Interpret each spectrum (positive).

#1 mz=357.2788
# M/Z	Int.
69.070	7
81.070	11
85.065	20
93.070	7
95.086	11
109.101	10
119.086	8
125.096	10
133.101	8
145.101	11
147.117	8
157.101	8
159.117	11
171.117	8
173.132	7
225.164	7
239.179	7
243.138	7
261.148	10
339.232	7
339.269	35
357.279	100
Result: The ion is C24H37O2+. Estimated probability 0.99. Eluted at 4.5 min.
Peaks: 69.070 C5H9+ | 81.070 C6H9+ | 85.065 C5H9O+ | 93.070 C7H9+ | 95.086 C7H11+ | 109.101 C8H13+ | 119.086 C9H11+ | 125.096 C8H13O+ | 133.101 C10H13+ | 145.101 C11H13+ | 147.117 C11H15+ | 157.101 C12H13+ | 159.117 C12H15+ | 171.117 C13H15+ | 173.132 C13H17+ | 225.164 C17H21+ | 239.179 C18H23+ | 243.138 C16H19O2+ | 339.269 C24H35O+ (loss of H2O) | 357.279 C24H37O2+ (precursor)

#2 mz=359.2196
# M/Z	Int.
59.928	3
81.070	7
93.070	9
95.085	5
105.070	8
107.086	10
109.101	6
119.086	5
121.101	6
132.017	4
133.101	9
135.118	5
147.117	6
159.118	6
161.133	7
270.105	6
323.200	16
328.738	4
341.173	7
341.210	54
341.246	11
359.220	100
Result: Ion C20H32NaO4+, likely [M+Na]+ of C20H32O4; structure open. Likely class: Prenol lipids. Estimated probability 0.98. Eluted at 4.5 min.
Peaks: 81.070 C6H9+ | 93.070 C7H9+ | 95.085 C7H11+ | 105.070 C8H9+ | 107.086 C8H11+ | 109.101 C8H13+ | 119.086 C9H11+ | 121.101 C9H13+ | 133.101 C10H13+ | 135.118 C10H15+ | 147.117 C11H15+ | 159.118 C12H15+ | 161.133 C12H17+ | 341.210 C20H30NaO3+ (loss of H2O) | 359.220 C20H32NaO4+ (precursor)
Possible structures for C20H32O4 [M+Na]+ (probability): Prostaglandin A1, CCCCCC(O)C=CC1C=CC(=O)C1CCCCCCC(=O)O 0.37 | CC(C)=CCCC(=CCCC(C)=CCCC(=CCO)CO)C(=O)O 0.04 | not listed 0.59

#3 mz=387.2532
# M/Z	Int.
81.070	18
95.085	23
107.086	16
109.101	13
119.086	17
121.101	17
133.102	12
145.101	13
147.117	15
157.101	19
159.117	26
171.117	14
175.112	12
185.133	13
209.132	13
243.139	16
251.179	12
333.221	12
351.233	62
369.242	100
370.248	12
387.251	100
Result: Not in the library, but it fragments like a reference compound (CC(CCC(=O)O)C1CCC2C3CC(=O)C4CC(O)CCC4(C)C3CCC12C) offset by -4.0313 = -H4. (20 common, 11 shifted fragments) That gives C24H34O4 ([M+H]+). The formula is firmer than the structure. Eluted at 4.6 min.
Peaks: 81.070 C6H9+ | 95.085 C7H11+ | 107.086 C8H11+ | 109.101 C8H13+ | 119.086 C9H11+ | 121.101 C9H13+ | 133.102 C10H13+ | 145.101 C11H13+ | 147.117 C11H15+ | 157.101 C12H13+ | 159.117 C12H15+ | 171.117 C13H15+ | 175.112 C12H15O+ | 185.133 C14H17+ | 209.132 C16H17+ | 333.221 C24H29O+ (loss of 3 H2O) | 351.233 C24H31O2+ (loss of 2 H2O) | 369.242 C24H33O3+ (loss of H2O) | 387.251 C24H35O4+ (precursor)

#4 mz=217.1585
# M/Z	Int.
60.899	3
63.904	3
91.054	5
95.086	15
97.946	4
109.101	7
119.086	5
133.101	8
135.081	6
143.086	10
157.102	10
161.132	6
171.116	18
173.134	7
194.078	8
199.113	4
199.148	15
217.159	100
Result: The ion is C15H21O+. Estimated probability 1.00. Eluted at 4.7 min.
Peaks: 91.054 C7H7+ | 95.086 C7H11+ | 109.101 C8H13+ | 119.086 C9H11+ (loss of C6H10O) | 133.101 C10H13+ (loss of C5H8O) | 135.081 C9H11O+ (loss of C6H10) | 143.086 C11H11+ (loss of C4H10O) | 157.102 C12H13+ (loss of C3H8O) | 161.132 C12H17+ (loss of C3H4O) | 171.116 C13H15+ (loss of C2H6O) | 173.134 C13H17+ (loss of C2H4O) | 199.148 C15H19+ (loss of H2O) | 217.159 C15H21O+ (precursor)

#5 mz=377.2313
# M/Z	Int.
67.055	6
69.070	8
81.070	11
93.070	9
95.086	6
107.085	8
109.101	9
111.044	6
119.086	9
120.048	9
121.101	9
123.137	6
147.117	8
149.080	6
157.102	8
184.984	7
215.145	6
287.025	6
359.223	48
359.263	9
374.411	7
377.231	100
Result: The ion is C22H33O5+. Estimated probability 0.94. Eluted at 4.7 min.
Peaks: 67.055 C5H7+ | 69.070 C5H9+ | 81.070 C6H9+ | 93.070 C7H9+ | 95.086 C7H11+ | 107.085 C8H11+ | 109.101 C8H13+ | 111.044 C6H7O2+ | 119.086 C9H11+ | 121.101 C9H13+ | 147.117 C11H15+ | 157.102 C12H13+ | 359.223 C22H31O4+ (loss of H2O) | 377.231 C22H33O5+ (precursor)

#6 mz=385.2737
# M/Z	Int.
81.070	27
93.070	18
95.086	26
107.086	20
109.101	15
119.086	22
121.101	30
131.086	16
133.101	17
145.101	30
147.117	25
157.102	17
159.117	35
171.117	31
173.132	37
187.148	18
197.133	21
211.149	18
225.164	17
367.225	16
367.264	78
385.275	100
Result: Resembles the [M+H-2H2O]+ spectrum of Muricholic acid (CC(CCC(=O)O)C1CCC2C3C(O)C(O)C4CC(O)CCC4(C)C3CCC12C, m/z 373.2737); the precursor differs by +C. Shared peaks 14, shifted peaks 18. That gives C25H37O3+. The formula is firmer than the structure. Eluted at 4.7 min.
Peaks: 81.070 C6H9+ | 93.070 C7H9+ | 95.086 C7H11+ | 107.086 C8H11+ | 109.101 C8H13+ | 119.086 C9H11+ | 121.101 C9H13+ | 131.086 C10H11+ | 133.101 C10H13+ | 145.101 C11H13+ | 147.117 C11H15+ | 157.102 C12H13+ | 159.117 C12H15+ | 171.117 C13H15+ | 173.132 C13H17+ | 187.148 C14H19+ | 197.133 C15H17+ | 211.149 C16H19+ | 225.164 C17H21+ | 367.264 C25H35O2+ (loss of H2O) | 385.275 C25H37O3+ (precursor)

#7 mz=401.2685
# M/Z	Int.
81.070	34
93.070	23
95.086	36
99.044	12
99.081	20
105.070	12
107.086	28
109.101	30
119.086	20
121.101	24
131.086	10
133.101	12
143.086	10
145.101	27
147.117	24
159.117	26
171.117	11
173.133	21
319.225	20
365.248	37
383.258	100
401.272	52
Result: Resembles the [M+H-H2O]+ spectrum of 9-acetyl-17-hydroxy-10,14-dimethyl-20-oxahexacyclo[11.9.0.0<2,10>.0<4,9>.0<14, 19>.0<19,21>]docosane (CC(=O)C12CCCCC1CC1C3CC4OC45CC(O)CCC5(C)C3CCC12C, m/z 369.2788); the precursor differs by +O2. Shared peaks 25, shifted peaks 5. That gives C25H37O4+. The link is tentative. Eluted at 4.7 min.
Peaks: 81.070 C6H9+ | 93.070 C7H9+ | 95.086 C7H11+ | 99.044 C5H7O2+ | 105.070 C8H9+ | 107.086 C8H11+ | 109.101 C8H13+ | 119.086 C9H11+ | 121.101 C9H13+ | 131.086 C10H11+ | 133.101 C10H13+ | 143.086 C11H11+ | 145.101 C11H13+ | 147.117 C11H15+ | 159.117 C12H15+ | 171.117 C13H15+ | 173.133 C13H17+ | 365.248 C25H33O2+ (loss of 2 H2O) | 383.258 C25H35O3+ (loss of H2O) | 401.272 C25H37O4+ (precursor)

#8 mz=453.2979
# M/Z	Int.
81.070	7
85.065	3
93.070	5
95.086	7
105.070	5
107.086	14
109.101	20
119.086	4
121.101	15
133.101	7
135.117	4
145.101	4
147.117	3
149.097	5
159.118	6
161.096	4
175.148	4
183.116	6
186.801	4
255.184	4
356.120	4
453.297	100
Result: The ion is C27H42NaO4+. This ion alone may not settle the call. Estimated probability 0.91. Eluted at 4.8 min.
Peaks: 81.070 C6H9+ | 85.065 C5H9O+ | 93.070 C7H9+ | 95.086 C7H11+ | 105.070 C8H9+ | 107.086 C8H11+ | 109.101 C8H13+ | 119.086 C9H11+ | 121.101 C9H13+ | 133.101 C10H13+ | 135.117 C10H15+ | 145.101 C11H13+ | 147.117 C11H15+ | 149.097 C10H13O+ | 159.118 C12H15+ | 161.096 C11H13O+ | 175.148 C13H19+ | 183.116 C14H15+ | 453.297 C27H42NaO4+ (precursor)

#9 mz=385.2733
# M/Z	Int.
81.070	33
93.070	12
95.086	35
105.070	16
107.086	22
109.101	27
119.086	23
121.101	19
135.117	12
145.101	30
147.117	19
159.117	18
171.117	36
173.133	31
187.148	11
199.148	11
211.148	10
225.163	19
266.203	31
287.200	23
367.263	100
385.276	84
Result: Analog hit: Muricholic acid | CC(CCC(=O)O)C1CCC2C3C(O)C(O)C4CC(O)CCC4(C)C3CCC12C | [M+H-2H2O]+ | delta +12.0000 | +C. (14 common, 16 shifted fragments) Ion formula C25H37O3+. The scaffold is a hypothesis. Eluted at 5.2 min.
Peaks: 81.070 C6H9+ | 93.070 C7H9+ | 95.086 C7H11+ | 105.070 C8H9+ | 107.086 C8H11+ | 109.101 C8H13+ | 119.086 C9H11+ | 121.101 C9H13+ | 135.117 C10H15+ | 145.101 C11H13+ | 147.117 C11H15+ | 159.117 C12H15+ | 171.117 C13H15+ | 173.133 C13H17+ | 187.148 C14H19+ | 199.148 C15H19+ | 211.148 C16H19+ | 225.163 C17H21+ | 266.203 C20H26+• | 367.263 C25H35O2+ (loss of H2O) | 385.276 C25H37O3+ (precursor)

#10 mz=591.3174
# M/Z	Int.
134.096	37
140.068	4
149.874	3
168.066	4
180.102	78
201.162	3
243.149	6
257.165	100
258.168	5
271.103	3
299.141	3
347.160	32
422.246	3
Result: Ion C33H43N4O6+, likely [M+H]+ of C33H42N4O6; structure open. Likely class: Tetrapyrroles and derivatives. Estimated probability 0.94. Eluted at 5.4 min.
Peaks: 134.096 C9H12N+ | 180.102 C10H14NO2+ | 243.149 C15H19N2O+ | 257.165 C16H21N2O+ | 347.160 C18H23N2O5+

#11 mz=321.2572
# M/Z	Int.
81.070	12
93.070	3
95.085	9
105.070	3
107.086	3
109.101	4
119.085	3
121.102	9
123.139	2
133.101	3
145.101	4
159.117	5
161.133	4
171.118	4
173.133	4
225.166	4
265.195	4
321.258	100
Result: Best ion formula, uncertain: C24H33+. Estimated probability 0.56. Eluted at 5.8 min.
Peaks: 81.070 C6H9+ | 93.070 C7H9+ | 95.085 C7H11+ | 105.070 C8H9+ | 107.086 C8H11+ | 109.101 C8H13+ | 119.085 C9H11+ | 121.102 C9H13+ | 133.101 C10H13+ | 145.101 C11H13+ | 159.117 C12H15+ | 161.133 C12H17+ | 171.118 C13H15+ | 173.133 C13H17+ | 265.195 C20H25+ (loss of C4H8) | 321.258 C24H33+ (precursor)

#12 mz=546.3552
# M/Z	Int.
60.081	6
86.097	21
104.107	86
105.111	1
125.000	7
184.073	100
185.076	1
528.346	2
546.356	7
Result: [M+H]+ of LPC 20:3, C28H52NO7P (rule-based lipid annotation). Eluted at 6.2 min.
Peaks: 60.081 C3H10N+ | 86.097 C5H12N+ | 104.107 C5H14NO+ | 125.000 C2H6O4P+ | 184.073 C5H15NO4P+ | 546.356 C28H53NO7P+ (precursor)

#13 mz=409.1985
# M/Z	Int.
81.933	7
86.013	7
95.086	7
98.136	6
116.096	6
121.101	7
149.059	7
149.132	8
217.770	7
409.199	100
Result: The ion is C23H30NaO5+. This ion alone may not settle the call. Estimated probability 0.94. Eluted at 6.6 min.
Peaks: 95.086 C7H11+ | 121.101 C9H13+ | 149.059 C9H9O2+ | 149.132 C11H17+ | 409.199 C23H30NaO5+ (precursor)

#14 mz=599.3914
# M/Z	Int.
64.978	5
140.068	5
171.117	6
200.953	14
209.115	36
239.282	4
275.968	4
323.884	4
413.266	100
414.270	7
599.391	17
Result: Ion C34H56NaO7+, likely [M+Na]+ of C34H56O7; structure open. Likely class: Steroids and steroid derivatives. Estimated probability 0.94. Eluted at 7.2 min.
Peaks: 171.117 C13H15+ | 209.115 C10H18NaO3+ | 413.266 C24H38NaO4+ | 599.391 C34H56NaO7+ (precursor)

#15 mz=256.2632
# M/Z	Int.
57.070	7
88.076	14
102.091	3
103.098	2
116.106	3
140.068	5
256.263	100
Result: Palmitamide, CCCCCCCCCCCCCCCC(N)=O or a close isomer (C16H33NO, [M+H]+). Likely class: Fatty Acyls. Estimated probability 0.92. Eluted at 7.6 min.
Peaks: 57.070 C4H9+ | 88.076 C4H10NO+ | 102.091 C5H12NO+ | 116.106 C6H14NO+ | 256.263 C16H34NO+ (precursor)
Possible structures for C16H33NO [M+H]+ (probability): Palmitamide, CCCCCCCCCCCCCCCC(N)=O 0.92 | not listed 0.08

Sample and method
Species: Rattus norvegicus
Mass spectrometer: Q Exactive
Preparation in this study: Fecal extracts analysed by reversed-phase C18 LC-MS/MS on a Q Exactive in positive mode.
Treatment: control diet
Setting: chronic disruption of rhythms
Material: feces
Dataset: ONR Primary - Rat - fecal
Keywords: ONR, Stool, metabolomics, sleep, GNPS
